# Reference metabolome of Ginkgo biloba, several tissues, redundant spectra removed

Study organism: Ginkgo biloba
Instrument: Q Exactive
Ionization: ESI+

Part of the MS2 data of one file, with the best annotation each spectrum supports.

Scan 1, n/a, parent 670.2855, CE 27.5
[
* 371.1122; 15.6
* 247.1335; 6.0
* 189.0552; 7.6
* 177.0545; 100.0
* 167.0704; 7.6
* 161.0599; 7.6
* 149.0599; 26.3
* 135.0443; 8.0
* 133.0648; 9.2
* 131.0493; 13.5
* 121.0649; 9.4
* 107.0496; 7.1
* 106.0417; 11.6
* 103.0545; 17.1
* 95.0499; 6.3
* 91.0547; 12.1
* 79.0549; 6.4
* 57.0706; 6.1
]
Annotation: C35H44NO12+; most likely C35H40O12 as [M+NH4]+. No structure assigned.
Peaks: 57.0706 C4H9+ | 79.0549 C6H7+ | 91.0547 C7H7+ | 95.0499 C6H7O+ | 103.0545 C8H7+ | 106.0417 C7H6O+• | 107.0496 C7H7O+ | 121.0649 C8H9O+ | 131.0493 C9H7O+ | 133.0648 C9H9O+ | 135.0443 C8H7O2+ | 149.0599 C9H9O2+ | 161.0599 C10H9O2+ | 167.0704 C9H11O3+ | 177.0545 C10H9O3+ | 189.0552 C11H9O3+ | 247.1335 C15H19O3+ | 371.1122 C20H19O7+

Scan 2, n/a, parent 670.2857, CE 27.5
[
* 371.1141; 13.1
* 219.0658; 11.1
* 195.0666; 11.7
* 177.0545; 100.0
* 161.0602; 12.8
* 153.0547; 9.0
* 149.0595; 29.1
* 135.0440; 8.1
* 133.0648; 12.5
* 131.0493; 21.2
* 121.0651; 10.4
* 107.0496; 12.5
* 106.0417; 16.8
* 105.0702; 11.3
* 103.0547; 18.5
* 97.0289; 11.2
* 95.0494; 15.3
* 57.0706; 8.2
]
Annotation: C35H44NO12+; most likely C35H40O12 as [M+NH4]+. No structure assigned.
Peaks: 57.0706 C4H9+ | 95.0494 C6H7O+ | 97.0289 C5H5O2+ | 103.0547 C8H7+ | 105.0702 C8H9+ | 106.0417 C7H6O+• | 107.0496 C7H7O+ | 121.0651 C8H9O+ | 131.0493 C9H7O+ | 133.0648 C9H9O+ | 135.0440 C8H7O2+ | 149.0595 C9H9O2+ | 153.0547 C8H9O3+ | 161.0602 C10H9O2+ | 177.0545 C10H9O3+ | 219.0658 C12H11O4+ | 371.1141 C20H19O7+

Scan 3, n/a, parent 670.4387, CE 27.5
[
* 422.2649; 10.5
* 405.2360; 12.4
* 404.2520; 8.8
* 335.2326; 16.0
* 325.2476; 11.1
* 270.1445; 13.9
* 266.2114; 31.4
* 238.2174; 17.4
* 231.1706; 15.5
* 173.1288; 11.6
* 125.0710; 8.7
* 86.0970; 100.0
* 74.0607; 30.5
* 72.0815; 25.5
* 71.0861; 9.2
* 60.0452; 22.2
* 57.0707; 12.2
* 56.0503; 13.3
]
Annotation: C33H60N5O9+; most likely C33H59N5O9 as [M+H]+. No structure assigned.
Peaks: 56.0503 C3H6N+ | 57.0707 C4H9+ | 60.0452 C2H6NO+ | 71.0861 C5H11+ | 72.0815 C4H10N+ | 74.0607 C3H8NO+ | 86.0970 C5H12N+ | 125.0710 C6H9N2O+ | 173.1288 C8H17N2O2+ | 231.1706 C11H23N2O3+ | 238.2174 C15H28NO+ | 266.2114 C16H28NO2+ | 270.1445 C12H20N3O4+ | 325.2476 C16H31N5O2+• | 335.2326 C19H31N2O3+ | 422.2649 C22H36N3O5+
Candidates for C33H59N5O9 [M+H]+, with the chance of each: Stephensiolide I, CCCCCCCCCCCC(=O)NC1C(=O)NC(CO)C(=O)NC(CO)C(=O)NC(C(C)C)C(=O)NC(C(C)CC)C(=O)OC1C: 0.37 | none of these: 0.63

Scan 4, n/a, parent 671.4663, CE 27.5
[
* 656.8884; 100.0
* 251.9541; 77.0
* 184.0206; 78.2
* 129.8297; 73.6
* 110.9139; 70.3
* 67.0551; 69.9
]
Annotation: Not annotated.

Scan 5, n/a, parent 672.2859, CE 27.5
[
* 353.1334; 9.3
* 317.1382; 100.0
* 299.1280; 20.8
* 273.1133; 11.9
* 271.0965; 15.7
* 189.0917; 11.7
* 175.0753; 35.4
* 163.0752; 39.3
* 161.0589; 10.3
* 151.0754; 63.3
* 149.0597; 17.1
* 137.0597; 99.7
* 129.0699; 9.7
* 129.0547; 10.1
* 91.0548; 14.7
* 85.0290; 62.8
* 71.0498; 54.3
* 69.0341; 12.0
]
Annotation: C31H46NO15+; most likely C31H42O15 as [M+NH4]+. No structure assigned.
Peaks: 69.0341 C4H5O+ | 71.0498 C4H7O+ | 85.0290 C4H5O2+ | 91.0548 C7H7+ | 129.0547 C6H9O3+ | 129.0699 C10H9+ | 137.0597 C8H9O2+ | 149.0597 C9H9O2+ | 151.0754 C9H11O2+ | 161.0589 C10H9O2+ | 163.0752 C10H11O2+ | 175.0753 C11H11O2+ | 189.0917 C12H13O2+ | 271.0965 C16H15O4+ | 273.1133 C16H17O4+ | 299.1280 C18H19O4+ | 317.1382 C18H21O5+ | 353.1334 C28H17+

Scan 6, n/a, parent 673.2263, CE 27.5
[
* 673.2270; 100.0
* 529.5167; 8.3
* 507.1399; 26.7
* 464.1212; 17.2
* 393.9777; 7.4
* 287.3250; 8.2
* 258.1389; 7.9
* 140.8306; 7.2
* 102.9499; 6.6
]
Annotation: Unknown.

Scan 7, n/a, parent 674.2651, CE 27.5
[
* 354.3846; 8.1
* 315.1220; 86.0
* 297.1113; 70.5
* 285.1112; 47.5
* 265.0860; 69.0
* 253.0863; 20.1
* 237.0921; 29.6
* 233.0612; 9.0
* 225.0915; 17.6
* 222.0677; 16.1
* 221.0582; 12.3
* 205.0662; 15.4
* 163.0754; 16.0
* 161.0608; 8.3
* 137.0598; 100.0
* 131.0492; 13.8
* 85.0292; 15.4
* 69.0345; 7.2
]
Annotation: C30H44NO16+; most likely C30H40O16 as [M+NH4]+. No structure assigned. Class: 2-arylbenzofuran flavonoids.
Peaks: 69.0345 C4H5O+ | 85.0292 C4H5O2+ | 131.0492 C9H7O+ | 137.0598 C8H9O2+ | 161.0608 C10H9O2+ | 163.0754 C10H11O2+ | 222.0677 C15H10O2+• | 225.0915 C15H13O2+ | 237.0921 C16H13O2+ | 253.0863 C16H13O3+ | 265.0860 C17H13O3+ | 315.1220 C18H19O5+

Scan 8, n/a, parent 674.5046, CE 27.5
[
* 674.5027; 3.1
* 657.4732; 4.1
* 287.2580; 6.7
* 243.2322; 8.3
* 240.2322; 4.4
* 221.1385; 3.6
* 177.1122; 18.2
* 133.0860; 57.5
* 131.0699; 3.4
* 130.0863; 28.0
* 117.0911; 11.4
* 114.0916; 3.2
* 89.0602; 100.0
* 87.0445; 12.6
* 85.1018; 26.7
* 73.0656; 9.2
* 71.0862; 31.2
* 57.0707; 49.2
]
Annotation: The ion is C33H72NO12+. Class: Organooxygen compounds.
Peaks: 57.0707 C4H9+ | 71.0862 C5H11+ | 73.0656 C4H9O+ | 85.1018 C6H13+ | 87.0445 C4H7O2+ | 89.0602 C4H9O2+ | 117.0911 C6H13O2+ | 133.0860 C6H13O3+ | 177.1122 C8H17O4+ | 240.2322 C15H30NO+ | 243.2322 C15H31O2+ | 287.2580 C17H35O3+ | 674.5027 precursor
